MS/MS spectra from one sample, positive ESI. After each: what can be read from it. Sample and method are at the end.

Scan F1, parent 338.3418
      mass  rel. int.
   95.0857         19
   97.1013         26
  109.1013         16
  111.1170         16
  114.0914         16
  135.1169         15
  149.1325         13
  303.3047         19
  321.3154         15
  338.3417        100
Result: C22H43NO, seen as [M+H]+: FA 22:1 amide. It comes off at 2476 s.
Peak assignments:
  m/z 338.3417 C22H44NO+ (precursor)
  m/z 321.3154 C22H41O+ loss of NH3
  m/z 303.3047 C22H39+ loss of H2O + NH3
  m/z 149.1325 C11H17+
  m/z 135.1169 C10H15+
  m/z 114.0914 C6H12NO+
  m/z 111.1170 C8H15+
  m/z 109.1013 C8H13+
  m/z 97.1013 C7H13+
  m/z 95.0857 C7H11+

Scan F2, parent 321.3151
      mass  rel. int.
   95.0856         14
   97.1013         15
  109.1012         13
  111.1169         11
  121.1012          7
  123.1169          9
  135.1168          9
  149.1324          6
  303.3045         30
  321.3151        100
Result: Ion formula C22H41O+; adduct and structure open. Class: Fatty Acyls. Confidence 1.00. It comes off at 2638 s.
Peak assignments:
  m/z 321.3151 C22H41O+ (precursor)
  m/z 303.3045 C22H39+ loss of H2O
  m/z 149.1324 C11H17+
  m/z 135.1168 C10H15+
  m/z 123.1169 C9H15+
  m/z 121.1012 C9H13+
  m/z 111.1169 C8H15+
  m/z 109.1012 C8H13+
  m/z 97.1013 C7H13+
  m/z 95.0856 C7H11+

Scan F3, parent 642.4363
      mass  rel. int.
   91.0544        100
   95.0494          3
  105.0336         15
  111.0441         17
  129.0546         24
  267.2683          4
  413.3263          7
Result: C38H60NO7+; most likely C38H56O7 as [M+NH4]+. No structure assigned. Confidence 0.97. It comes off at 2719 s.
Peak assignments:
  m/z 413.3263 C24H45O5+
  m/z 129.0546 C6H9O3+
  m/z 111.0441 C6H7O2+
  m/z 105.0336 C7H5O+
  m/z 91.0544 C7H7+
Possible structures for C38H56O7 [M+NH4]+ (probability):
  CCCCCCCCCCCCCCCCCC(=O)OCC(O)C1OC(c2ccccc2)OC2COC(c3ccccc3)OC21: 7%
  CC(C)CCCCCCCCCCCCCCC(=O)OCC(O)C1OC(c2ccccc2)OC2COC(c3ccccc3)OC21: 4%
  none of these: 89%

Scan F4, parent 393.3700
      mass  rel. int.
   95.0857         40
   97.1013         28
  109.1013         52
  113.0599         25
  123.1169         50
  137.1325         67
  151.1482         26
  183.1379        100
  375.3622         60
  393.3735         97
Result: Tentative composition C26H49O2+. Confidence 0.82. It comes off at 2753 s.
Peak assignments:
  m/z 393.3735 C26H49O2+ (precursor)
  m/z 375.3622 C26H47O+ loss of H2O
  m/z 183.1379 C11H19O2+
  m/z 151.1482 C11H19+
  m/z 137.1325 C10H17+
  m/z 123.1169 C9H15+
  m/z 113.0599 C6H9O2+
  m/z 109.1013 C8H13+
  m/z 97.1013 C7H13+
  m/z 95.0857 C7H11+

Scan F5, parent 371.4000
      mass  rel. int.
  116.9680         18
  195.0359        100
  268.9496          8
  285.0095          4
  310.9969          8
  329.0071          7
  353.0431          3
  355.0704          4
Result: No confident match or formula. It comes off at 2784 s.

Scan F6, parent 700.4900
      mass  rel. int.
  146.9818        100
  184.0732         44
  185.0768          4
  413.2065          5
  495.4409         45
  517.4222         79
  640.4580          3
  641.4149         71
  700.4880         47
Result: [M+Na]+ of C36H72NO8P. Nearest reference: PC 28:0; the fit is partial. Only the total of carbons and double bonds is known. It comes off at 2806 s.
Peak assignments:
  m/z 700.4880 C36H72NNaO8P+ (precursor)
  m/z 641.4149 C33H63NaO8P+ loss of C3H9N
  m/z 413.2065 C19H35NaO6P+
  m/z 146.9818 C2H5NaO4P+

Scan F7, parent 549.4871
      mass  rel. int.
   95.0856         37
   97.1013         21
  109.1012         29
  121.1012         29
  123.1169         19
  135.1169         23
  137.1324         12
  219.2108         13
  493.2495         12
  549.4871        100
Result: C35H65O4+; most likely C35H66O5 as [M+H-H2O]+. No structure assigned. Confidence 0.90. It comes off at 2838 s.
Peak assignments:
  m/z 549.4871 C35H65O4+ (precursor)
  m/z 219.2108 C16H27+
  m/z 137.1324 C10H17+
  m/z 135.1169 C10H15+
  m/z 123.1169 C9H15+
  m/z 121.1012 C9H13+
  m/z 109.1012 C8H13+
  m/z 97.1013 C7H13+
  m/z 95.0856 C7H11+

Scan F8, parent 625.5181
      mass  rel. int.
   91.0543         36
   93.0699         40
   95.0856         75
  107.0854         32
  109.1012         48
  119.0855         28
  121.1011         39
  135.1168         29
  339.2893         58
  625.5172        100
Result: C41H69O4+; most likely C41H70O5 as [M+H-H2O]+. No structure assigned. Confidence 0.98. It comes off at 2839 s.
Peak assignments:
  m/z 625.5172 C41H69O4+ (precursor)
  m/z 339.2893 C21H39O3+
  m/z 135.1168 C10H15+
  m/z 121.1011 C9H13+
  m/z 119.0855 C9H11+
  m/z 109.1012 C8H13+
  m/z 107.0854 C8H11+
  m/z 95.0856 C7H11+
  m/z 93.0699 C7H9+
  m/z 91.0543 C7H7+

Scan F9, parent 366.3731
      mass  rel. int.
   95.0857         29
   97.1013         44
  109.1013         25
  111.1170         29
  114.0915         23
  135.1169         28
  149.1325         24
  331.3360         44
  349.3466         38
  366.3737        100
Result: C24H48NO+; most likely C24H47NO as [M+H]+. No structure assigned. Confidence 0.98. It comes off at 2892 s.
Peak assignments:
  m/z 366.3737 C24H48NO+ (precursor)
  m/z 349.3466 C24H45O+ loss of NH3
  m/z 331.3360 C24H43+ loss of H2O + NH3
  m/z 149.1325 C11H17+
  m/z 135.1169 C10H15+
  m/z 114.0915 C6H12NO+
  m/z 111.1170 C8H15+
  m/z 109.1013 C8H13+
  m/z 97.1013 C7H13+
  m/z 95.0857 C7H11+

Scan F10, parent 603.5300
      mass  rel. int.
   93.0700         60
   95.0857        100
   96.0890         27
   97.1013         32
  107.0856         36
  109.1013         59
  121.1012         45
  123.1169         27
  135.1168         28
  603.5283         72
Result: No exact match. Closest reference: DG 34:1 ([M+H-H2O]+ 577.5190), shifted by +26.0157 (+C2H2). Ion formula C39H71O4+. Treat the relationship as a lead only. It comes off at 2942 s.
Peak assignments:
  m/z 603.5283 C39H71O4+ (precursor)
  m/z 135.1168 C10H15+
  m/z 123.1169 C9H15+
  m/z 121.1012 C9H13+
  m/z 109.1013 C8H13+
  m/z 107.0856 C8H11+
  m/z 97.1013 C7H13+
  m/z 95.0857 C7H11+
  m/z 93.0700 C7H9+

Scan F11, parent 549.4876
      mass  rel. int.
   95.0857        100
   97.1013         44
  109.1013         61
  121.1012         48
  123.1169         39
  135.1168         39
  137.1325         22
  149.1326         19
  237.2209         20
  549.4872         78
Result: C35H65O4+; most likely C35H66O5 as [M+H-H2O]+. No structure assigned. Confidence 0.92. It comes off at 2947 s.
Peak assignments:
  m/z 549.4872 C35H65O4+ (precursor)
  m/z 237.2209 C16H29O+
  m/z 149.1326 C11H17+
  m/z 137.1325 C10H17+
  m/z 135.1168 C10H15+
  m/z 123.1169 C9H15+
  m/z 121.1012 C9H13+
  m/z 109.1013 C8H13+
  m/z 97.1013 C7H13+
  m/z 95.0857 C7H11+

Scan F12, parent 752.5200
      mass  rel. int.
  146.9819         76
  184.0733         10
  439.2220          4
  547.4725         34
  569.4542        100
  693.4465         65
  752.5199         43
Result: C40H76NNaO8P+; most likely C40H76NO8P as [M+Na]+. No structure assigned. Class: Glycerophospholipids. Confidence 0.98. It comes off at 2951 s.
Peak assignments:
  m/z 752.5199 C40H76NNaO8P+ (precursor)
  m/z 693.4465 C37H67NaO8P+ loss of C3H9N
  m/z 439.2220 C21H37NaO6P+
  m/z 146.9819 C2H5NaO4P+

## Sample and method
Source: Homo sapiens
Acquired on: LTQ Orbitrap Velos
Sample metadata: time: 12 h; method: lipidomics LC-MS/MS positive mode, HSS T3 column, LTQ Orbitrap Velos; material: primary human airway epithelial cells; treatment: mock infection
Data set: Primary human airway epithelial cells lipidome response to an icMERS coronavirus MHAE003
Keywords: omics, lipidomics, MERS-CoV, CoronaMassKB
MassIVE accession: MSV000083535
